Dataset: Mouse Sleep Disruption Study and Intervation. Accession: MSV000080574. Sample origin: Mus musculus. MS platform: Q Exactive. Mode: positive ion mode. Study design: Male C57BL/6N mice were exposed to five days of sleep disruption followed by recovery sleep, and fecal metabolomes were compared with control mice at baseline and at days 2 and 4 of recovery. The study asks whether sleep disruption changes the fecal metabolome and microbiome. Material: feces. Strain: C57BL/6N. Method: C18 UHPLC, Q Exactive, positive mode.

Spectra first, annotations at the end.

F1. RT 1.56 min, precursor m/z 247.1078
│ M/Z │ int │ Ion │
│ 156.0811 │ 100 │ C11H10N+ │
│ 230.0813 │ 30 │ C13H12NO3+ │
│ 174.0915 │ 19 │ C11H12NO+ │
│ 124.0870 │ 19 │  │
│ 188.0709 │ 16 │ C11H10NO2+ │
│ 247.1070 │ 15 │ C13H15N2O3+ (precursor) │
│ 157.0845 │ 13 │  │
│ 144.0809 │ 13 │ C10H10N+ │
│ 229.0972 │ 13 │ C13H13N2O2+ │
│ 170.0604 │ 10 │ C11H8NO+ │
│ 184.0756 │ 9 │ C12H10NO+ │
│ 202.0863 │ 8 │ C12H12NO2+ │
│ 130.0653 │ 7 │ C9H8N+ │
│ 85.0287 │ 6 │ C4H5O2+ │
F2. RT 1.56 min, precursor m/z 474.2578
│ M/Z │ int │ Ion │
│ 72.0811 │ 100 │ C4H10N+ │
│ 86.0966 │ 78 │ C5H12N+ │
│ 70.0655 │ 32 │ C4H8N+ │
│ 84.0447 │ 21 │ C4H6NO+ │
│ 84.0811 │ 20 │ C5H10N+ │
│ 200.1400 │ 19 │ C9H18N3O2+ │
│ 228.1347 │ 18 │ C10H18N3O3+ │
│ 102.0551 │ 17 │ C4H8NO2+ │
│ 183.1131 │ 16 │ C9H15N2O2+ │
│ 118.0864 │ 16 │ C5H12NO2+ │
│ 259.0928 │ 15 │ C10H15N2O6+ │
│ 231.0974 │ 15 │ C9H15N2O5+ │
│ 140.0686 │ 14 │ C5H8N4O+• │
│ 129.1026 │ 9 │ C6H13N2O+ │
F3. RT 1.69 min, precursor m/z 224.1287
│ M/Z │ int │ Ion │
│ 224.1285 │ 100 │ C12H18NO3+ (precursor) │
│ 165.0549 │ 41 │ C9H9O3+ │
│ 93.0700 │ 27 │ C7H9+ │
│ 121.0650 │ 20 │ C8H9O+ │
│ 58.0657 │ 14 │ C3H8N+ │
│ 178.0497 │ 12 │  │
│ 155.9753 │ 10 │  │
│ 79.0545 │ 9 │ C6H7+ │
│ 206.0449 │ 9 │  │
│ 73.0287 │ 8 │ C3H5O2+ │
│ 60.0814 │ 6 │ C3H10N+ │
│ 200.9727 │ 6 │  │
│ 107.0856 │ 5 │ C8H11+ │
│ 177.9569 │ 5 │  │
F4. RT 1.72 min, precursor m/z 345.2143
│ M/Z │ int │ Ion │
│ 186.1239 │ 100 │ C8H16N3O2+ │
│ 86.0966 │ 72 │ C5H12N+ │
│ 72.0812 │ 58 │ C4H10N+ │
│ 200.1395 │ 37 │ C9H18N3O2+ │
│ 214.1189 │ 26 │ C9H16N3O3+ │
│ 141.1025 │ 24 │ C7H13N2O+ │
│ 169.0975 │ 22 │ C8H13N2O2+ │
│ 215.1397 │ 17 │ C10H19N2O3+ │
│ 70.0656 │ 16 │ C4H8N+ │
│ 127.0866 │ 14 │ C6H11N2O+ │
│ 199.1807 │ 11 │ C11H23N2O+ │
│ 187.1279 │ 11 │  │
│ 132.1020 │ 8 │ C6H14NO2+ │
│ 89.0599 │ 8 │ C4H9O2+ │
F5. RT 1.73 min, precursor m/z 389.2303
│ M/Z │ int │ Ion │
│ 84.0810 │ 100 │ C5H10N+ │
│ 128.0708 │ 82 │ C6H10NO2+ │
│ 203.1028 │ 62 │ C8H15N2O4+ │
│ 130.0864 │ 56 │ C6H12NO2+ │
│ 389.2282 │ 55 │ C18H33N2O7+ (precursor) │
│ 86.0966 │ 45 │ C5H12N+ │
│ 142.0865 │ 29 │ C7H12NO2+ │
│ 72.0811 │ 25 │ C4H10N+ │
│ 98.0966 │ 23 │ C6H12N+ │
│ 70.0655 │ 21 │ C4H8N+ │
│ 147.1130 │ 10 │ C6H15N2O2+ │
│ 120.0809 │ 10 │ C8H10N+ │
│ 82.0654 │ 10 │ C5H8N+ │
│ 84.0446 │ 9 │ C4H6NO+ │
F6. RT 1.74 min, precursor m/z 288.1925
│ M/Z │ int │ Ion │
│ 129.1025 │ 100 │ C6H13N2O+ │
│ 86.0967 │ 37 │ C5H12N+ │
│ 72.0812 │ 30 │ C4H10N+ │
│ 143.1182 │ 24 │ C7H15N2O+ │
│ 157.0976 │ 23 │ C7H13N2O2+ │
│ 132.1022 │ 20 │ C6H14NO2+ │
│ 116.0708 │ 9 │ C5H10NO2+ │
│ 70.0656 │ 7 │ C4H8N+ │
│ 130.1062 │ 6 │  │
│ 157.1337 │ 6 │ C8H17N2O+ │
│ 171.1132 │ 5 │ C8H15N2O2+ │
│ 128.1070 │ 4 │ C7H14NO+ │
│ 84.0811 │ 4 │ C5H10N+ │
│ 117.0747 │ 4 │  │
F7. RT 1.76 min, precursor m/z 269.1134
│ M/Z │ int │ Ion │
│ 205.0975 │ 100 │ C11H13N2O2+ │
│ 178.0866 │ 79 │ C10H12NO2+ │
│ 134.0966 │ 59 │ C9H12N+ │
│ 161.1076 │ 43 │ C10H13N2+ │
│ 269.1136 │ 20 │ C12H17N2O5+ (precursor) │
│ 223.1082 │ 14 │ C11H15N2O3+ │
│ 206.1009 │ 13 │  │
│ 197.1287 │ 13 │ C10H17N2O2+ │
│ 179.0901 │ 9 │  │
│ 84.0811 │ 8 │ C5H10N+ │
│ 135.1001 │ 6 │  │
│ 179.1178 │ 5 │ C10H15N2O+ │
│ 225.1237 │ 5 │ C11H17N2O3+ │
│ 162.1115 │ 5 │  │
F8. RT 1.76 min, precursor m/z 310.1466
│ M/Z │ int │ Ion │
│ 310.1468 │ 100 │ C16H24NO3S+ (precursor) │
│ 146.0273 │ 59 │ C5H8NO2S+ │
│ 100.0217 │ 11 │ C4H6NS+ │
│ 105.0007 │ 4 │ C3H5O2S+ │
│ 147.0310 │ 3 │  │
│ 86.0967 │ 2 │  │
│ 264.1419 │ 2 │  │
F9. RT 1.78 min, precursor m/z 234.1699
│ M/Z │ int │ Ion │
│ 174.1493 │ 100 │ C9H20NO2+ │
│ 234.1707 │ 91 │ C11H24NO4+ (precursor) │
│ 156.1387 │ 72 │ C9H18NO+ │
│ 179.1065 │ 37 │  │
│ 216.1599 │ 33 │ C11H22NO3+ │
│ 86.0969 │ 30 │ C5H12N+ │
│ 84.9599 │ 28 │  │
│ 132.0656 │ 22 │ C5H10NO3+ │
│ 153.0913 │ 20 │ C9H13O2+ │
│ 84.0810 │ 19 │ C5H10N+ │
│ 74.0603 │ 19 │ C3H8NO+ │
│ 70.0656 │ 17 │ C4H8N+ │
│ 57.0705 │ 16 │ C4H9+ │
│ 72.0812 │ 16 │ C4H10N+ │
F10. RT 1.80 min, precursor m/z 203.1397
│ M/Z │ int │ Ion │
│ 86.0967 │ 100 │ C5H12N+ │
│ 143.1182 │ 71 │ C7H15N2O+ │
│ 146.1179 │ 70 │ C7H16NO2+ │
│ 60.0449 │ 27 │ C2H6NO+ │
│ 126.0553 │ 23 │ C6H8NO2+ │
│ 138.0554 │ 17 │  │
│ 139.9822 │ 15 │  │
│ 84.0447 │ 14 │ C4H6NO+ │
│ 144.0656 │ 9 │ C6H10NO3+ │
│ 144.1217 │ 7 │  │
│ 84.0810 │ 7 │ C5H10N+ │
│ 147.1214 │ 7 │  │
│ 87.1000 │ 7 │  │
│ 96.0446 │ 6 │ C5H6NO+ │
F11. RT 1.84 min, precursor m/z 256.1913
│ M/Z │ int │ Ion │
│ 256.1910 │ 100 │ C14H26NO3+ (precursor) │
│ 238.1804 │ 12 │ C14H24NO2+ │
│ 220.1702 │ 5 │ C14H22NO+ │
│ 84.0810 │ 3 │ C5H10N+ │
│ 86.0967 │ 2 │ C5H12N+ │
│ 239.1852 │ 2 │  │
│ 89.0598 │ 1 │  │
│ 110.0714 │ 1 │  │
│ 140.0684 │ 1 │  │
│ 69.0703 │ 1 │ C5H9+ │
│ 70.0654 │ 1 │ C4H8N+ │
│ 232.9286 │ 1 │  │
│ 130.0861 │ 1 │ C6H12NO2+ │
│ 239.1491 │ 1 │  │
F12. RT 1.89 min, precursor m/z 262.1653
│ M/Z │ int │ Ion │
│ 116.0708 │ 100 │ C5H10NO2+ │
│ 120.0810 │ 93 │ C8H10N+ │
│ 184.1335 │ 56 │ C10H18NO2+ │
│ 262.1656 │ 27 │ C12H24NO5+ (precursor) │
│ 70.0656 │ 19 │ C4H8N+ │
│ 157.0763 │ 19 │  │
│ 175.0871 │ 12 │  │
│ 226.1444 │ 11 │ C12H20NO3+ │
│ 84.0809 │ 9 │ C5H10N+ │
│ 86.0964 │ 8 │ C5H12N+ │
│ 88.0394 │ 7 │ C3H6NO2+ │
│ 72.0812 │ 7 │ C4H10N+ │
│ 199.1154 │ 7 │  │
│ 182.1544 │ 7 │ C11H20NO+ │
F13. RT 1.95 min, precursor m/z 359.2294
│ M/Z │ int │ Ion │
│ 86.0967 │ 100 │ C5H12N+ │
│ 72.0812 │ 98 │ C4H10N+ │
│ 201.1239 │ 22 │ C9H17N2O3+ │
│ 70.0655 │ 20 │ C4H8N+ │
│ 243.1336 │ 19 │ C11H19N2O4+ │
│ 120.0810 │ 17 │ C8H10N+ │
│ 229.1182 │ 17 │ C10H17N2O4+ │
│ 102.0550 │ 14 │ C4H8NO2+ │
│ 228.1352 │ 13 │ C10H18N3O3+ │
│ 215.1394 │ 12 │ C10H19N2O3+ │
│ 84.0811 │ 12 │ C5H10N+ │
│ 84.0445 │ 12 │ C4H6NO+ │
│ 197.1283 │ 11 │ C10H17N2O2+ │
│ 116.0709 │ 10 │ C5H10NO2+ │
F14. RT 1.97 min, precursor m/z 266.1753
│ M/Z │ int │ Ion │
│ 266.1752 │ 100 │ C15H24NO3+ (precursor) │
│ 204.1387 │ 10 │ C13H18NO+ │
│ 120.0809 │ 9 │ C8H10N+ │
│ 86.0967 │ 8 │ C5H12N+ │
│ 180.1021 │ 7 │ C10H14NO2+ │
│ 154.0839 │ 7 │  │
│ 84.0812 │ 5 │ C5H10N+ │
│ 72.0814 │ 5 │ C4H10N+ │
│ 122.0713 │ 3 │  │
│ 73.0287 │ 3 │ C3H5O2+ │
│ 89.0596 │ 3 │  │
│ 70.0655 │ 2 │ C4H8N+ │
│ 152.0702 │ 2 │ C8H10NO2+ │
│ 60.0449 │ 1 │ C2H6NO+ │
F15. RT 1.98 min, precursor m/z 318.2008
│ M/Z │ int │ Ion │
│ 72.0812 │ 100 │ C4H10N+ │
│ 86.0967 │ 91 │ C5H12N+ │
│ 120.0810 │ 69 │ C8H10N+ │
│ 159.1132 │ 53 │ C7H15N2O2+ │
│ 84.0810 │ 52 │ C5H10N+ │
│ 219.1343 │ 51 │ C9H19N2O4+ │
│ 70.0656 │ 47 │ C4H8N+ │
│ 187.1079 │ 36 │ C8H15N2O3+ │
│ 130.0864 │ 30 │ C6H12NO2+ │
│ 132.1021 │ 28 │ C6H14NO2+ │
│ 110.0716 │ 28 │ C5H8N3+ │
│ 173.1290 │ 25 │ C8H17N2O2+ │
│ 84.0447 │ 20 │ C4H6NO+ │
│ 60.0450 │ 20 │ C2H6NO+ │
F16. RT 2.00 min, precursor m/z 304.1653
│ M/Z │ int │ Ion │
│ 72.0812 │ 100 │ C4H10N+ │
│ 188.0708 │ 88 │ C11H10NO2+ │
│ 205.0976 │ 64 │ C11H13N2O2+ │
│ 159.0920 │ 36 │ C10H11N2+ │
│ 269.1744 │ 35 │  │
│ 304.1687 │ 25 │ C16H22N3O3+ (precursor) │
│ 86.0967 │ 22 │ C5H12N+ │
│ 287.1381 │ 19 │ C16H19N2O3+ │
│ 144.0810 │ 11 │ C10H10N+ │
│ 233.1538 │ 11 │  │
│ 189.0742 │ 11 │  │
│ 130.0504 │ 10 │  │
│ 132.0811 │ 10 │ C9H10N+ │
│ 206.1005 │ 9 │  │
F17. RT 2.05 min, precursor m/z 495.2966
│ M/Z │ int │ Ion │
│ 495.2970 │ 100 │ C28H39N4O4+ (precursor) │
│ 112.1122 │ 27 │ C7H14N+ │
│ 100.0758 │ 22 │ C5H10NO+ │
│ 466.2705 │ 22 │ C27H36N3O4+ │
│ 155.1181 │ 18 │ C8H15N2O+ │
│ 84.0810 │ 16 │ C5H10N+ │
│ 225.0916 │ 10 │ C15H13O2+ │
│ 452.2548 │ 9 │ C26H34N3O4+ │
│ 98.0967 │ 9 │ C6H12N+ │
│ 129.1388 │ 8 │ C7H17N2+ │
│ 271.0967 │ 8 │  │
│ 467.2737 │ 7 │  │
│ 421.2125 │ 7 │ C25H29N2O4+ │
│ 478.2706 │ 7 │ C28H36N3O4+ │
F18. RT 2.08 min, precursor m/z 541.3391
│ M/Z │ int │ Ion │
│ 191.0705 │ 100 │ C11H11O3+ │
│ 541.3392 │ 59 │ C30H45N4O5+ (precursor) │
│ 112.1123 │ 35 │ C7H14N+ │
│ 129.1388 │ 31 │ C7H17N2+ │
│ 248.1282 │ 19 │ C14H18NO3+ │
│ 377.2554 │ 12 │ C20H33N4O3+ │
│ 192.0739 │ 11 │  │
│ 151.0757 │ 10 │ C9H11O2+ │
│ 98.0966 │ 8 │ C6H12N+ │
│ 155.1180 │ 8 │ C8H15N2O+ │
│ 84.0810 │ 7 │ C5H10N+ │
│ 362.2447 │ 7 │ C20H32N3O3+ │
│ 319.2016 │ 7 │ C18H27N2O3+ │
│ 247.1443 │ 6 │ C14H19N2O2+ │
F19. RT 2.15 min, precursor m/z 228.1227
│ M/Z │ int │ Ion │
│ 210.1128 │ 100 │ C11H16NO3+ │
│ 154.0501 │ 74 │ C7H8NO3+ │
│ 110.0603 │ 18 │ C6H8NO+ │
│ 70.0656 │ 13 │ C4H8N+ │
│ 164.1067 │ 13 │ C10H14NO+ │
│ 98.0602 │ 13 │ C5H8NO+ │
│ 211.1156 │ 11 │  │
│ 163.9408 │ 10 │  │
│ 86.0967 │ 10 │ C5H12N+ │
│ 228.1227 │ 10 │ C11H18NO4+ (precursor) │
│ 198.1128 │ 9 │ C10H16NO3+ │
│ 126.0551 │ 7 │ C6H8NO2+ │
│ 152.1074 │ 7 │ C9H14NO+ │
│ 191.1068 │ 6 │  │
F20. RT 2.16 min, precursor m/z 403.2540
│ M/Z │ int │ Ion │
│ 86.0967 │ 100 │ C5H12N+ │
│ 70.0656 │ 34 │ C4H8N+ │
│ 72.0812 │ 30 │ C4H10N+ │
│ 120.0810 │ 17 │ C8H10N+ │
│ 84.0809 │ 15 │ C5H10N+ │
│ 110.0714 │ 15 │ C5H8N3+ │
│ 143.1182 │ 14 │ C7H15N2O+ │
│ 175.1196 │ 13 │ C6H15N4O2+ │
│ 84.0445 │ 13 │ C4H6NO+ │
│ 215.1397 │ 11 │ C10H19N2O3+ │
│ 156.0768 │ 11 │ C6H10N3O2+ │
│ 136.0758 │ 10 │ C8H10NO+ │
│ 102.0550 │ 10 │ C4H8NO2+ │
│ 74.0604 │ 10 │ C3H8NO+ │

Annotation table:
F1 (247.1078): Ion C13H15N2O3+, likely [M+H]+ of C13H14N2O3; structure open. Estimated probability 0.95.
Structure candidates for C13H14N2O3 [M+H]+, most likely first: 43% O=C(O)C1Cc2c([nH]c3ccccc23)C(CO)N1 | 4% 2-amino-5-(1H-indol-3-yl)-4-oxopentanoic acid, NC(CC(=O)Cc1c[nH]c2ccccc12)C(=O)O | 53% something else
F2 (474.2578): Ion C20H36N5O8+, likely [M+H]+ of C20H35N5O8; structure open. Estimated probability 0.90.
F3 (224.1287): Composition C12H18NO3+; not identified further.
F4 (345.2143): Ion C15H29N4O5+, likely [M+H]+ of C15H28N4O5; structure open. Estimated probability 0.97.
F5 (389.2303): Ion C18H33N2O7+, likely [M+H]+ of C18H32N2O7; structure open. Class: Carboxylic acids and derivatives. Estimated probability 0.94.
F6 (288.1925): Ion C13H26N3O4+, likely [M+H]+ of C13H25N3O4; structure open. Class: Carboxylic acids and derivatives. Estimated probability 0.97.
Structure candidates for C13H25N3O4 [M+H]+, most likely first: 32% Gly-Val-Leu, CC(C)CC(NC(=O)C(NC(=O)CN)C(C)C)C(=O)O | 7% Gly-Val-Ile, CCC(C)C(NC(=O)C(NC(=O)CN)C(C)C)C(=O)O | 61% something else
F7 (269.1134): Ion C12H17N2O5+, likely [M+H]+ of C12H16N2O5; structure open. Class: Carboxylic acids and derivatives. Estimated probability 0.99.
Structure candidates for C12H16N2O5 [M+H]+, most likely first: 18% NC(CCCCn1c(C=O)ccc1C(=O)O)C(=O)O (in silico) | 82% something else
F8 (310.1466): C16H24NO3S+ fits the precursor and fragments; [M+H]+ of C16H23NO3S. Structure not assigned.
F9 (234.1699): Composition C11H24NO4+; not identified further.
F10 (203.1397): Ion C9H19N2O3+, likely [M+H]+ of C9H18N2O3; structure open. Class: Carboxylic acids and derivatives. Estimated probability 0.94.
Structure candidates for C9H18N2O3 [M+H]+, most likely first: 13% methyl (2S)-2-[(2-aminoacetyl)amino]-4-methylpentanoate, COC(=O)C(CC(C)C)NC(=O)CN | 6% methyl (2S,3S)-2-[(2-aminoacetyl)amino]-3-methylpentanoate, CCC(C)C(NC(=O)CN)C(=O)OC | 81% something else
F11 (256.1913): Ion C14H26NO3+, likely [M+H]+ of C14H25NO3; structure open.
F12 (262.1653): Ion C12H24NO5+, likely [M+H]+ of C12H23NO5; structure open.
F13 (359.2294): Ion C16H31N4O5+, likely [M+H]+ of C16H30N4O5; structure open. Estimated probability 0.98.
F14 (266.1753): Composition C15H24NO3+; not identified further. Estimated probability 0.99.
F15 (318.2008): Ion C14H28N3O5+, likely [M+H]+ of C14H27N3O5; structure open.
Structure candidates for C14H27N3O5 [M+H]+, most likely first: 20% Val-Ser-Ile, CCC(C)C(NC(=O)C(CO)NC(=O)C(N)C(C)C)C(=O)O | 4% Val-Ser-Leu, CC(C)CC(NC(=O)C(CO)NC(=O)C(N)C(C)C)C(=O)O | 76% something else
F16 (304.1653): C16H21N3O3, [M+H]+: Val-trp or an isomer (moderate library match). CC(C)C(N)C(=O)NC(Cc1c[nH]c2ccccc12)C(=O)O
F17 (495.2966): Ion C28H39N4O4+, likely [M+H]+ of C28H38N4O4; structure open. Class: Macrolactams. Estimated probability 0.98.
Structure candidates for C28H38N4O4 [M+H]+, most likely first: 18% O=C1CC2NCCCNCCCCN(CCCN1)C(=O)CCc1ccc(O)c(c1)Oc1ccc2cc1 (in silico) | 82% something else
F18 (541.3391): Ion C30H45N4O5+, likely [M+H]+ of C30H44N4O5; structure open.
F19 (228.1227): Ion C11H18NO4+, likely [M+H]+ of C11H17NO4; structure open.
F20 (403.2540): Ion C18H35N4O6+, likely [M+H]+ of C18H34N4O6; structure open. Class: Polypeptides.
